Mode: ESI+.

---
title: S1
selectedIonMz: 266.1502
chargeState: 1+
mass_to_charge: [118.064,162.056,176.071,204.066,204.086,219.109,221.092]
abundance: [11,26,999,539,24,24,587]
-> Tentative composition C13H20N3O3+. Elutes at 89 s. CE 30.
Peak formulas, by exact mass: m/z 176.071 C10H10NO2+ (C3H10N2O lost); m/z 221.092 C11H13N2O3+ (C2H7N lost)

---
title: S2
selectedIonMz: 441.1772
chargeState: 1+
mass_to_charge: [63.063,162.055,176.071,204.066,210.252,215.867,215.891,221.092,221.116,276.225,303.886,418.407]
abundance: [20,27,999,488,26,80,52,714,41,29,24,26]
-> Composition C22H25N4O6+; not identified further. Elutes at 89 s. CE 30.
Peak formulas, by exact mass: m/z 176.071 C10H10NO2+; m/z 204.066 C11H10NO3+; m/z 221.092 C11H13N2O3+

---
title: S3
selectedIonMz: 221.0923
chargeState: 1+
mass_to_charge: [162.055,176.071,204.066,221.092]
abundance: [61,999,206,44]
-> Ion C11H13N2O3+, likely [M+H]+ of C11H12N2O3; structure open. Elutes at 89 s. CE 30.
Peak formulas, by exact mass: m/z 162.055 C9H8NO2+ (C2H5NO lost); m/z 176.071 C10H10NO2+ (CH3NO lost); m/z 204.066 C11H10NO3+ (NH3 lost); m/z 221.092 precursor
Chance of each structure for C11H12N2O3 [M+H]+: 5-hydroxy-l-tryptophan, NC(Cc1c[nH]c2ccc(O)cc12)C(=O)O 24%; 2-(5-methoxy-2-oxo-1,3-dihydroindol-3-yl)acetamide, COc1ccc2c(c1)C(CC(N)=O)C(=O)N2 5%; 2-(6-hydroxy-5-methoxy-1H-indol-3-yl)acetamide, COc1cc2c(CC(N)=O)c[nH]c2cc1O 5%; other 66%

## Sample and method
Sample origin: Arabidopsis thaliana
Mass spectrometer: Thermo Q Exactive HF hybrid Orbitrap
Run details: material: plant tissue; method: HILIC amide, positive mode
Title: Arabidopsis Nit1 knockout metabolomics
